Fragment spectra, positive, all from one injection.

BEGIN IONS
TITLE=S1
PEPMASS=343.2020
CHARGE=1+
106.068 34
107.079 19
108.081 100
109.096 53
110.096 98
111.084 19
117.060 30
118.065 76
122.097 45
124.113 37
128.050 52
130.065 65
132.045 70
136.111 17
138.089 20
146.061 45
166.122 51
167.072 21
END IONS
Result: The ion is C20H27N2O3+. (p = 0.95). Observed at 18.6 min.
Assigned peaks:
  167.072: C12H9N+•
  166.122: C10H16NO+
  136.111: C9H14N+
  132.045: C8H6NO+
  130.065: C9H8N+
  124.113: C8H14N+
  118.065: C8H8N+
  110.096: C7H12N+
  108.081: C7H10N+

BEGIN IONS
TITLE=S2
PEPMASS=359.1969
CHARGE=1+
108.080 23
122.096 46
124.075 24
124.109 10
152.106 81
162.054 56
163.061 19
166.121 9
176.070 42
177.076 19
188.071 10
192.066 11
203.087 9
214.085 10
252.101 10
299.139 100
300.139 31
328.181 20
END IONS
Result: C20H27N2O4+; most likely C20H26N2O4 as [M+H]+. No structure assigned. (p = 0.98). Observed at 18.4 min.
Candidates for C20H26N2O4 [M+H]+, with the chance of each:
  Gelsemicine, CCC1NC2CC3(C(=O)N(OC)c4cc(OC)ccc43)C3CC1C2CO3 0.31
  none of these 0.69
Assigned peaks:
  299.139: C17H19N2O3+
  214.085: C13H12NO2+
  192.066: C10H10NO3+
  176.070: C10H10NO2+
  166.121: C10H16NO+
  162.054: C9H8NO2+
  152.106: C9H14NO+
  124.075: C7H10NO+
  122.096: C8H12N+
  108.080: C7H10N+

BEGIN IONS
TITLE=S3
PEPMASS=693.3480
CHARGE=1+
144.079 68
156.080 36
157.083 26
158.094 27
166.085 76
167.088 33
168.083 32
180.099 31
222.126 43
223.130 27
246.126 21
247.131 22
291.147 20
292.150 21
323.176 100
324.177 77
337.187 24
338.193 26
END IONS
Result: C41H48N4O4S, [M+H]+, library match (level 2). SMILES CC=C1CNC2Cc3c([nH]c4ccccc34)C(SC3CC4C(=CC)CN(C)C(Cc5c3[nH]c3ccccc53)C4C(=O)OC)CC1C2C(=O)OC. Belongs to Alkaloids and derivatives > Vobasan alkaloids. Observed at 16.3 min.
Assigned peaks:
  324.177: C21H26NS+
  247.131: C13H17N3O2+•
  223.130: C11H17N3O2+•
  180.099: C8H12N4O+•
  168.083: C9H14NS+
  166.085: C9H12NO2+
  156.080: C11H10N+
  144.079: C10H10N+

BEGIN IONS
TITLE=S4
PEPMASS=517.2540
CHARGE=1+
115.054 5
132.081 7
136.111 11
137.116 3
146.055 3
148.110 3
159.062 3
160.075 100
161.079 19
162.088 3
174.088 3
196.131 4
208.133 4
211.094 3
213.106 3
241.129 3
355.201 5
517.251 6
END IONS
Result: Unassigned. Observed at 16.1 min.

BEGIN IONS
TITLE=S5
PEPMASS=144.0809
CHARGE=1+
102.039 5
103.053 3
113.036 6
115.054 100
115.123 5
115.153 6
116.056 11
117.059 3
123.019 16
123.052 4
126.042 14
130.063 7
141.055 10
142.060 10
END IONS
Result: The ion is C10H10N+. (p = 1.00). Observed at 16.7 min.
Assigned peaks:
  115.054: C9H7+

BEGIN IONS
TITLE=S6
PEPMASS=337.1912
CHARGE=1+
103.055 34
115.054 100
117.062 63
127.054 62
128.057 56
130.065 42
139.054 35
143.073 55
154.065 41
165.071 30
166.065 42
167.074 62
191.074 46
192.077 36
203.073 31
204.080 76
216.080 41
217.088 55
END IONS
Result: The ion is C21H25N2O2+. (p = 1.00). Observed at 16.1 min.
Assigned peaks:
  217.088: C16H11N+•
  204.080: C15H10N+
  203.073: C15H9N+•
  166.065: C12H8N+
  154.065: C11H8N+
  143.073: C10H9N+•
  139.054: C11H7+
  130.065: C9H8N+
  127.054: C10H7+
  115.054: C9H7+
  103.055: C8H7+

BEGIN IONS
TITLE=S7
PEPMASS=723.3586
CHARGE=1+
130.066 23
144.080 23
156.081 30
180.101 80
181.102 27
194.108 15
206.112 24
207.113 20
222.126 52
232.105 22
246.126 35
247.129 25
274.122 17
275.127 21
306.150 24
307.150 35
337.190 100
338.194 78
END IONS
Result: C42H50N4O5S, [M+H]+: theionbrunonine C or an isomer (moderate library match). CC=C1CN(C)C2Cc3c([nH]c4ccccc34)C(SC3CC4C(=CC)C[N+](C)([O-])C(Cc5c3[nH]c3ccccc53)C4C(=O)OC)CC1C2C(=O)OC. Observed at 16.9 min.
Assigned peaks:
  338.194: C18H28NO5+
  307.150: C21H23S+
  306.150: C17H24NO2S+
  275.127: C16H19O4+
  222.126: C8H20N3O2S+
  206.112: C7H16N3O4+
  180.101: C10H14NO2+
  156.081: C11H10N+
  144.080: C10H10N+

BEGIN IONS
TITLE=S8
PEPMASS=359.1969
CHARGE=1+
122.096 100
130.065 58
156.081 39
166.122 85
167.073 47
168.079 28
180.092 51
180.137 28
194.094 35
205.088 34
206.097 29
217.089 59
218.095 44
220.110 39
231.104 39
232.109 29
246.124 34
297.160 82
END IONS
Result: C20H27N2O4+; most likely C20H26N2O4 as [M+H]+. No structure assigned. (p = 0.95). Observed at 17.0 min.
Assigned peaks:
  297.160: C18H21N2O2+
  246.124: C15H18O3+•
  232.109: C14H16O3+•
  231.104: C17H13N+•
  180.137: C11H18NO+
  167.073: C12H9N+•
  166.122: C10H16NO+
  156.081: C11H10N+
  130.065: C9H8N+
  122.096: C8H12N+

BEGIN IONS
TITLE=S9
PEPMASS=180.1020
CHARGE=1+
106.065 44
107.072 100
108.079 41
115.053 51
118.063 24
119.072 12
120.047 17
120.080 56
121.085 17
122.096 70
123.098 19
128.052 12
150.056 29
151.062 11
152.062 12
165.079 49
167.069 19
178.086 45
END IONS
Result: C10H14NO2+; most likely C10H13NO2 as [M+H]+. No structure assigned. (p = 0.97). Observed at 17.6 min.
Assigned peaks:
  122.096: C8H12N+
  120.080: C8H10N+
  119.072: C8H9N+•
  115.053: C9H7+
  107.072: C7H9N+•
  106.065: C7H8N+

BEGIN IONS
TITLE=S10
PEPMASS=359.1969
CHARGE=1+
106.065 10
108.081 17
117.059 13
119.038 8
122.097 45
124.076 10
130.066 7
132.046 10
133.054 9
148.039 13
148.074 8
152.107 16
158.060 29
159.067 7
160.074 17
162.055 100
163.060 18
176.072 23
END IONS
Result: C20H27N2O4+; most likely C20H26N2O4 as [M+H]+. No structure assigned. (p = 0.98). Observed at 18.2 min.
Candidates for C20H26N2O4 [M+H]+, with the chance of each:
  Gelsemicine, CCC1NC2CC3(C(=O)N(OC)c4cc(OC)ccc43)C3CC1C2CO3 0.43
  CCC1(CO)NC2CC3(C(=O)Nc4cc(OC)ccc43)C3CC1C2CO3 0.10
  none of these 0.47
Assigned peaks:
  162.055: C9H8NO2+
  158.060: C10H8NO+
  152.107: C9H14NO+
  148.039: C8H6NO2+
  124.076: C7H10NO+
  122.097: C8H12N+
  108.081: C7H10N+
  106.065: C7H8N+

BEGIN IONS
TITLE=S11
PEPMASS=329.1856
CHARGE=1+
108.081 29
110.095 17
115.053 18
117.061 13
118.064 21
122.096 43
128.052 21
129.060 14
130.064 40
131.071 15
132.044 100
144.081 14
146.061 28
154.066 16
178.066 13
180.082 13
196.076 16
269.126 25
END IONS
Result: C19H25N2O3+; most likely C19H24N2O3 as [M+H]+. No structure assigned. (p = 0.94). Observed at 17.3 min.
Candidates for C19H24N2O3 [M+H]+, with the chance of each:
  CCC1NC2CC3(C(=O)N(OC)c4ccccc43)C3CC1C2CO3 0.15
  none of these 0.85
Assigned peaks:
  196.076: C13H10NO+
  146.061: C9H8NO+
  144.081: C10H10N+
  132.044: C8H6NO+
  130.064: C9H8N+
  122.096: C8H12N+
  118.064: C8H8N+
  115.053: C9H7+
  110.095: C7H12N+
  108.081: C7H10N+

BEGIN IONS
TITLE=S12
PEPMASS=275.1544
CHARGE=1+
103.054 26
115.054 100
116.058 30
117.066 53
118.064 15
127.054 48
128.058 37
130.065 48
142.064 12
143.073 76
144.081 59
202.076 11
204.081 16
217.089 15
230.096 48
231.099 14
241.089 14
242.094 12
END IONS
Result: C19H19N2+; most likely C19H18N2 as [M+H]+. No structure assigned. Class: Indoles and derivatives. (p = 0.96). Observed at 16.6 min.
Candidates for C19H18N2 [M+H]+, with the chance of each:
  Descarbomethoxydihydrogambirtannine, C1=CC2=C(C=C3c4[nH]c5ccccc5c4CCN3C2)CC1 0.35
  none of these 0.65
Assigned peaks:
  230.096: C17H12N+
  217.089: C16H11N+•
  204.081: C15H10N+
  202.076: C16H10+•
  144.081: C10H10N+
  143.073: C10H9N+•
  142.064: C10H8N+
  130.065: C9H8N+
  127.054: C10H7+
  118.064: C8H8N+
  115.054: C9H7+
  103.054: C8H7+

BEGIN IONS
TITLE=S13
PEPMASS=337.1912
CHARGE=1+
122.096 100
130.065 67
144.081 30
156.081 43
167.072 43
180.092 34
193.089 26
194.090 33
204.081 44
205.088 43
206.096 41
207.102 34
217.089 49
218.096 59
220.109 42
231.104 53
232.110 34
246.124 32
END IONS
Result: The ion is C21H25N2O2+. (p = 1.00). Observed at 16.5 min.
Assigned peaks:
  231.104: C17H13N+•
  218.096: C16H12N+
  206.096: C15H12N+
  205.088: C15H11N+•
  204.081: C15H10N+
  167.072: C12H9N+•
  144.081: C10H10N+
  130.065: C9H8N+
  122.096: C8H12N+

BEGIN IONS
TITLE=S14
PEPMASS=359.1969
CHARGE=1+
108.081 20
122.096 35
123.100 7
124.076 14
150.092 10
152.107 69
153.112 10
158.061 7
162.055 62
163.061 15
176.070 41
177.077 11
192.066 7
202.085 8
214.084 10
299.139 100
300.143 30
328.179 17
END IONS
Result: C20H27N2O4+; most likely C20H26N2O4 as [M+H]+. No structure assigned. Class: Gelsemium alkaloids. (p = 0.98). Observed at 18.3 min.
Candidates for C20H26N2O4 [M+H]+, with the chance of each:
  Gelsemicine, CCC1NC2CC3(C(=O)N(OC)c4cc(OC)ccc43)C3CC1C2CO3 0.31
  none of these 0.69
Assigned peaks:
  299.139: C17H19N2O3+
  214.084: C13H12NO2+
  202.085: C12H12NO2+
  192.066: C10H10NO3+
  177.077: C10H11NO2+•
  176.070: C10H10NO2+
  152.107: C9H14NO+
  122.096: C8H12N+
  108.081: C7H10N+

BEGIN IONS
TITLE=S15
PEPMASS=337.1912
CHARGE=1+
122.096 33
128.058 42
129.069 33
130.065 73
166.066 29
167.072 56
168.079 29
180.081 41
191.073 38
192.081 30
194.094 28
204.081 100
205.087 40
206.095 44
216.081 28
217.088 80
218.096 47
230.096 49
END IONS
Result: The ion is C21H25N2O2+. (p = 1.00). Observed at 16.3 min.
Assigned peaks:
  218.096: C16H12N+
  217.088: C16H11N+•
  204.081: C15H10N+
  191.073: C14H9N+•
  168.079: C12H10N+
  167.072: C12H9N+•
  130.065: C9H8N+
  129.069: C10H9+
  122.096: C8H12N+

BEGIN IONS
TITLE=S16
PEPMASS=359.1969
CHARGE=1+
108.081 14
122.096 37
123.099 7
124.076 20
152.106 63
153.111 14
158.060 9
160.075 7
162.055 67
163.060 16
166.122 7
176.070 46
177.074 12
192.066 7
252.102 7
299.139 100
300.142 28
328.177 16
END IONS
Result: C20H27N2O4+; most likely C20H26N2O4 as [M+H]+. No structure assigned. Class: Gelsemium alkaloids. (p = 0.98). Observed at 18.1 min.
Candidates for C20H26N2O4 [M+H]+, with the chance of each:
  Gelsemicine, CCC1NC2CC3(C(=O)N(OC)c4cc(OC)ccc43)C3CC1C2CO3 0.31
  none of these 0.69
Assigned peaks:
  328.177: C19H24N2O3+•
  299.139: C17H19N2O3+
  176.070: C10H10NO2+
  166.122: C10H16NO+
  162.055: C9H8NO2+
  160.075: C10H10NO+
  158.060: C10H8NO+
  152.106: C9H14NO+
  124.076: C7H10NO+
  122.096: C8H12N+
  108.081: C7H10N+

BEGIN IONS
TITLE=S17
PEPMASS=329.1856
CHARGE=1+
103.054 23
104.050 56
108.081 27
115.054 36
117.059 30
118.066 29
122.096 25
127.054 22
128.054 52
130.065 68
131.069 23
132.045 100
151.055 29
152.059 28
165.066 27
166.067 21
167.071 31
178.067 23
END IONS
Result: C19H25N2O3+; most likely C19H24N2O3 as [M+H]+. No structure assigned. (p = 0.96). Observed at 17.2 min.
Candidates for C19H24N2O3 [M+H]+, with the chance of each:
  CCC1NC2CC3(C(=O)N(OC)c4ccccc43)C3CC1C2CO3 0.15
  none of these 0.85
Assigned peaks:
  167.071: C12H9N+•
  165.066: C8H9N2O2+
  132.045: C8H6NO+
  130.065: C9H8N+
  127.054: C10H7+
  122.096: C8H12N+
  115.054: C9H7+
  108.081: C7H10N+
  103.054: C8H7+

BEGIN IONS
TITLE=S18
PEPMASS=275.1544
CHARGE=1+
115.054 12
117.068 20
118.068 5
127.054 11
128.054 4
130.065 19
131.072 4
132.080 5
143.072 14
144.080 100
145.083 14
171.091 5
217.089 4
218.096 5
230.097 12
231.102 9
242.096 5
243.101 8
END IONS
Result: C19H19N2+; most likely C19H18N2 as [M+H]+. No structure assigned. Class: Indoles and derivatives. (p = 0.99). Observed at 16.6 min.
Candidates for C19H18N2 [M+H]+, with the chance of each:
  Descarbomethoxydihydrogambirtannine, C1=CC2=C(C=C3c4[nH]c5ccccc5c4CCN3C2)CC1 0.36
  none of these 0.64
Assigned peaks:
  218.096: C16H12N+
  171.091: C11H11N2+
  144.080: C10H10N+
  143.072: C10H9N+•
  132.080: C9H10N+
  130.065: C9H8N+
  127.054: C10H7+
  115.054: C9H7+

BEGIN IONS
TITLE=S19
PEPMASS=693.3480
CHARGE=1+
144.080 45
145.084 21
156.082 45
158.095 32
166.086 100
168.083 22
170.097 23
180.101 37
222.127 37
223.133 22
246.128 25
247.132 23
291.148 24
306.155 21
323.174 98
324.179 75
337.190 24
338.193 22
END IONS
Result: C41H48N4O4S, [M+H]+, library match (level 2). SMILES CC=C1CNC2Cc3c([nH]c4ccccc34)C(SC3CC4C(=CC)CN(C)C(Cc5c3[nH]c3ccccc53)C4C(=O)OC)CC1C2C(=O)OC. Observed at 16.4 min.
Assigned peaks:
  338.193: C22H28NS+
  324.179: C15H24N4O4+•
  247.132: C15H19O3+
  223.133: C13H19O3+
  222.127: C16H16N+
  180.101: C10H14NO2+
  170.097: C12H12N+
  168.083: C9H14NS+
  166.086: C9H12NO2+
  158.095: C11H12N+
  144.080: C10H10N+

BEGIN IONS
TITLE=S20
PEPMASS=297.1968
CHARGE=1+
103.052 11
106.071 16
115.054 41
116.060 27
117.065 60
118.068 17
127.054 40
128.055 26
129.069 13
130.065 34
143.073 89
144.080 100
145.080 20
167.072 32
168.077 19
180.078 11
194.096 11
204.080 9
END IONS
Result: C19H25N2O+; most likely C19H24N2O as [M+H]+. No structure assigned. (p = 0.94). Observed at 17.4 min.
Assigned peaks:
  194.096: C14H12N+
  167.072: C12H9N+•
  144.080: C10H10N+
  143.073: C10H9N+•
  130.065: C9H8N+
  129.069: C10H9+
  127.054: C10H7+
  115.054: C9H7+

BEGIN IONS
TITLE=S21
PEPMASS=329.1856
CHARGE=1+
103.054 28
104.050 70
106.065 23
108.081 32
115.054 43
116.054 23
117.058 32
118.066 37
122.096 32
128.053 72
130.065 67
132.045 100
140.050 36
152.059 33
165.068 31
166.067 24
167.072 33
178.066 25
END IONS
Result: C19H25N2O3+; most likely C19H24N2O3 as [M+H]+. No structure assigned. (p = 0.96). Observed at 17.1 min.
Candidates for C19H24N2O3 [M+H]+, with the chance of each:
  CCC1NC2CC3(C(=O)N(OC)c4ccccc43)C3CC1C2CO3 0.15
  none of these 0.85
Assigned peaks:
  167.072: C12H9N+•
  140.050: C10H6N+
  132.045: C8H6NO+
  130.065: C9H8N+
  122.096: C8H12N+
  118.066: C8H8N+
  115.054: C9H7+
  106.065: C7H8N+
  104.050: C7H6N+
  103.054: C8H7+

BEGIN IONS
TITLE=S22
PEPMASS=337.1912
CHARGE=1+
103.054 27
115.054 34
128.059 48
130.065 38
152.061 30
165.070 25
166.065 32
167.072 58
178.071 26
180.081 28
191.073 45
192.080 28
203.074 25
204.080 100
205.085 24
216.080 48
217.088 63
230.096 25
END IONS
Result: The ion is C21H25N2O2+. (p = 1.00). Observed at 16.4 min.
Assigned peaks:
  217.088: C16H11N+•
  204.080: C15H10N+
  192.080: C14H10N+
  191.073: C14H9N+•
  180.081: C13H10N+
  167.072: C12H9N+•
  166.065: C12H8N+
  165.070: C13H9+
  152.061: C12H8+•
  130.065: C9H8N+
  115.054: C9H7+
  103.054: C8H7+

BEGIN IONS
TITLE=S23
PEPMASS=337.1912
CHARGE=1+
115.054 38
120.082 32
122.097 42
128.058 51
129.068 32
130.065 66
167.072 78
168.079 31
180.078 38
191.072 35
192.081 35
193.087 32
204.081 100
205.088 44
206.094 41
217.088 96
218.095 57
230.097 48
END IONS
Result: The ion is C21H25N2O2+. (p = 1.00). Observed at 16.5 min.
Assigned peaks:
  218.095: C16H12N+
  217.088: C16H11N+•
  205.088: C15H11N+•
  204.081: C15H10N+
  193.087: C14H11N+•
  192.081: C14H10N+
  191.072: C14H9N+•
  167.072: C12H9N+•
  130.065: C9H8N+
  129.068: C10H9+
  122.097: C8H12N+
  115.054: C9H7+

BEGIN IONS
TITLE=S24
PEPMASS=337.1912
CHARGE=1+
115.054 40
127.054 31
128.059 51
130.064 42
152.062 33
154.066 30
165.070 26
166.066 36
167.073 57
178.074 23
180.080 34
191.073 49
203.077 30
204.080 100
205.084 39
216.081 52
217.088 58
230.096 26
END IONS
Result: The ion is C21H25N2O2+. (p = 1.00). Observed at 16.5 min.
Assigned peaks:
  217.088: C16H11N+•
  204.080: C15H10N+
  191.073: C14H9N+•
  180.080: C13H10N+
  167.073: C12H9N+•
  152.062: C12H8+•
  130.064: C9H8N+
  127.054: C10H7+
  115.054: C9H7+

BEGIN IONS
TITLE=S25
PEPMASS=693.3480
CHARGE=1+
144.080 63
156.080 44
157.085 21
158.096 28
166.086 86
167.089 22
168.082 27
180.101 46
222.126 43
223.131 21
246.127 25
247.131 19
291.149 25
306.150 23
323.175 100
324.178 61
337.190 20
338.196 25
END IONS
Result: [M+H]+ of C41H48N4O4S; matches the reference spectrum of CC=C1CNC2Cc3c([nH]c4ccccc34)C(SC3CC4C(=CC)CN(C)C(Cc5c3[nH]c3ccccc53)C4C(=O)OC)CC1C2C(=O)OC. Class: Vobasan alkaloids. Observed at 16.3 min.
Assigned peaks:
  324.178: C21H26NS+
  323.175: C20H23N2O2+ from *C1CC2C(=CC)CNC(Cc3c1[nH]c1ccccc31)C2C(=O)OC
  306.150: C15H22N4OS+•
  247.131: C15H19O3+
  246.127: C18H16N+
  180.101: C10H14NO2+
  166.086: C9H12NO2+
  158.096: C11H12N+
  156.080: C11H10N+
  144.080: C10H10N+

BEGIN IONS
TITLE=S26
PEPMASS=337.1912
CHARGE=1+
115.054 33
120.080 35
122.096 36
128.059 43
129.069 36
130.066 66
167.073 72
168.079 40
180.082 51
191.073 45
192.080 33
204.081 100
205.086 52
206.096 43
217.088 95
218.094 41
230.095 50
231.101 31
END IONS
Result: The ion is C21H25N2O2+. (p = 1.00). Observed at 16.4 min.
Assigned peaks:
  217.088: C16H11N+•
  206.096: C15H12N+
  204.081: C15H10N+
  192.080: C14H10N+
  191.073: C14H9N+•
  168.079: C12H10N+
  167.073: C12H9N+•
  129.069: C10H9+
  122.096: C8H12N+
  120.080: C8H10N+
  115.054: C9H7+

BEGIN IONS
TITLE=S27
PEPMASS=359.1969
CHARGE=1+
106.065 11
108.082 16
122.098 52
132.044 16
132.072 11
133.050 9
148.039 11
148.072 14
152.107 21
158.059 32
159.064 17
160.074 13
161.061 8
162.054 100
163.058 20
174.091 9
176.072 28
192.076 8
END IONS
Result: C20H27N2O4+; most likely C20H26N2O4 as [M+H]+. No structure assigned. Class: Gelsemium alkaloids. (p = 0.96). Observed at 18.4 min.
Candidates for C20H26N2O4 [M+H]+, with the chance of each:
  Gelsemicine, CCC1NC2CC3(C(=O)N(OC)c4cc(OC)ccc43)C3CC1C2CO3 0.42
  CCC1(CO)NC2CC3(C(=O)Nc4cc(OC)ccc43)C3CC1C2CO3 0.10
  none of these 0.48
Assigned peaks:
  174.091: C11H12NO+
  162.054: C9H8NO2+
  159.064: C7H11O4+
  158.059: C10H8NO+
  152.107: C9H14NO+
  148.039: C8H6NO2+
  132.044: C8H6NO+
  106.065: C7H8N+

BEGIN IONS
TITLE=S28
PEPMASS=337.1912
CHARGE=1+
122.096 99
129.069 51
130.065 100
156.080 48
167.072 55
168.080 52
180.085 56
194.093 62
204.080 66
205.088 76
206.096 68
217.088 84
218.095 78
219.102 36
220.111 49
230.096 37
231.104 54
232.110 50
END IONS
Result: The ion is C21H25N2O2+. (p = 1.00). Observed at 16.4 min.
Assigned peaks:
  232.110: C17H14N+
  231.104: C17H13N+•
  220.111: C16H14N+
  218.095: C16H12N+
  217.088: C16H11N+•
  206.096: C15H12N+
  205.088: C15H11N+•
  204.080: C15H10N+
  168.080: C12H10N+
  167.072: C12H9N+•
  156.080: C11H10N+
  130.065: C9H8N+
  129.069: C10H9+
  122.096: C8H12N+

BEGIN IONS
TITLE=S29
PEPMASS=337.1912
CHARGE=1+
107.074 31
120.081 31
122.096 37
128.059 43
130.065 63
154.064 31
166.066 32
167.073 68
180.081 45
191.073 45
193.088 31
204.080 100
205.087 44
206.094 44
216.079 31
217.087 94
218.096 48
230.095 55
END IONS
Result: The ion is C21H25N2O2+. (p = 1.00). Observed at 16.4 min.
Assigned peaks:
  218.096: C16H12N+
  217.087: C16H11N+•
  205.087: C15H11N+•
  204.080: C15H10N+
  193.088: C14H11N+•
  191.073: C14H9N+•
  180.081: C13H10N+
  167.073: C12H9N+•
  154.064: C11H8N+
  130.065: C9H8N+
  122.096: C8H12N+
  120.081: C8H10N+
  107.074: C7H9N+•

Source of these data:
Species: Mostuea brunonis
MS platform: Agilent 6530 QTOF
Preparation in this study: Stem alkaloid extract analysed on an Agilent 6530 QTOF.
Extract: alkaloid extract
Material: stem
Method: Agilent 6530 QTOF
Dataset: Mostuea brunonis stem alkaloid extract
Keywords: Alkaloid, sarpagane, Gelsemiaceae
